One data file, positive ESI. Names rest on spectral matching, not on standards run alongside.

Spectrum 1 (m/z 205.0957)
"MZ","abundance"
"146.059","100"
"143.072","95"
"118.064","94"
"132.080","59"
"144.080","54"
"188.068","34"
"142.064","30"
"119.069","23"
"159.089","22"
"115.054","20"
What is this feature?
C11H12N2O2, [M+H]+: Tryptophan or an isomer (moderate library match). NC(Cc1c[nH]c2ccccc12)C(=O)O. Belongs to Indoles and derivatives. Eluted at 45 s.
Assigned peaks: 146.059 C9H8NO+ (C2H5NO lost) | 144.080 C10H10N+ (CH3NO2 lost) | 143.072 C10H9N+• | 142.064 C10H8N+ (CH5NO2 lost) | 132.080 C9H10N+ (C2H3NO2 lost) | 118.064 C8H8N+ (C3H5NO2 lost) | 115.054 C9H7+ (C2H6N2O2 lost)

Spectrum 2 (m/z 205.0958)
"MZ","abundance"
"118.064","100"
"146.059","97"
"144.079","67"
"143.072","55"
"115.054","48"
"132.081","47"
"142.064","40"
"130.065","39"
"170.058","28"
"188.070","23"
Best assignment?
C11H12N2O2, [M+H]+: Tryptophan or an isomer (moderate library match). NC(Cc1c[nH]c2ccccc12)C(=O)O. Belongs to Indoles and derivatives. Eluted at 47 s.
Assigned peaks: 188.070 C11H10NO2+ (NH3 lost) | 146.059 C9H8NO+ (C2H5NO lost) | 144.079 C10H10N+ (CH3NO2 lost) | 143.072 C10H9N+• | 142.064 C10H8N+ (CH5NO2 lost) | 132.081 C9H10N+ (C2H3NO2 lost) | 130.065 C9H8N+ (C2H5NO2 lost) | 118.064 C8H8N+ (C3H5NO2 lost) | 115.054 C9H7+ (C2H6N2O2 lost)

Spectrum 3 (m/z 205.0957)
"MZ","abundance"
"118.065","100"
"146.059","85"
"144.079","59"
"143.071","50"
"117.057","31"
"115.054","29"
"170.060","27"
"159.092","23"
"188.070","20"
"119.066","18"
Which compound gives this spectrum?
[M+H]+ of C11H12N2O2. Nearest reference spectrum Tryptophan, c1cccc2[nH]cc(CC(N)C(=O)O)c12; the fit is partial, so an isomer is as likely. Class: Indoles and derivatives. Eluted at 60 s.
Assigned peaks: 188.070 C11H10NO2+ (NH3 lost) | 170.060 C11H8NO+ (H2O + NH3 lost) | 159.092 C10H11N2+ (CH2O2 lost) | 146.059 C9H8NO+ (C2H5NO lost) | 144.079 C10H10N+ (CH3NO2 lost) | 118.065 C8H8N+ (C3H5NO2 lost) | 117.057 C8H7N+• | 115.054 C9H7+ (C2H6N2O2 lost)

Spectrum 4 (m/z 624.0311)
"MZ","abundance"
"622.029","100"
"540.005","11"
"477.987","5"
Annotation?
Not annotated. Eluted at 233 s.

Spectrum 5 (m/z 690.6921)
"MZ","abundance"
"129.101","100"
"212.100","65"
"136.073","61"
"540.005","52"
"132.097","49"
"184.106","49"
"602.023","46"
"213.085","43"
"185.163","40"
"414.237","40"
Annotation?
Not annotated. Eluted at 293 s.

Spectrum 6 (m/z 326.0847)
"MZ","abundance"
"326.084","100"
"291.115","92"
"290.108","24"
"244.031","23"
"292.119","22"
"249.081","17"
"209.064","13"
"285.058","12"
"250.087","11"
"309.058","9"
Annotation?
[M+H]+ of Midazolam (C18H13ClFN3); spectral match. Cc1ncc2n1-c1ccc(Cl)cc1C(c1ccccc1F)=NC2. Eluted at 300 s.
Assigned peaks: 326.084 C18H14ClFN3+ (precursor) | 309.058 C18H11ClFN2+ (NH3 lost) | 291.115 C18H14FN3+• | 290.108 C18H13FN3+ (HCl lost) | 285.058 C16H11ClFN2+ (C2H3N lost) | 249.081 C16H10FN2+ (C2H4ClN lost) | 244.031 C14H8ClFN+ (C4H6N2 lost) | 209.064 C14H8FN+•

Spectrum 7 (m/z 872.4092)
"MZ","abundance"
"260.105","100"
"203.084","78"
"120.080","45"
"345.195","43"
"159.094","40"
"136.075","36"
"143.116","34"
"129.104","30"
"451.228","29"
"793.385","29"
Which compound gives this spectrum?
No annotation. Eluted at 349 s.

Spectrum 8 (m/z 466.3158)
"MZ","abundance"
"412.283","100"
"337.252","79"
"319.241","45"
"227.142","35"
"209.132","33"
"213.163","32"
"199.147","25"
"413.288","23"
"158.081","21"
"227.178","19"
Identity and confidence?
Level 2: glycocholic acid | C26H43NO6 | [M+H]+ | CC(CCC(=O)NCC(=O)O)C1CCC2C3C(O)CC4CC(O)CCC4(C)C3CC(O)C12C. Belongs to Lipids and lipid-like molecules > Steroids and steroid derivatives. Eluted at 373 s.
Assigned peaks: 412.283 C26H38NO3+ (3 H2O lost) | 337.252 C24H33O+ (C2H11NO5 lost) | 319.241 C24H31+ (C2H13NO6 lost) | 227.178 C17H23+ | 227.142 C16H19O+ | 213.163 C16H21+ | 209.132 C16H17+ | 199.147 C15H19+ | 158.081 C7H12NO3+ (piece *C(C)CCC(=O)NCC(=O)O)

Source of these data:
Sample origin: Homo sapiens
MS platform: maXis
Study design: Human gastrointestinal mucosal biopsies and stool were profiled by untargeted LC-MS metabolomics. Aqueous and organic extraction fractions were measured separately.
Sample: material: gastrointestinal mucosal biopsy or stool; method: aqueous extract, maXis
Dataset: Human dataset
Tags: Human, Gastrointestinal tract
Repository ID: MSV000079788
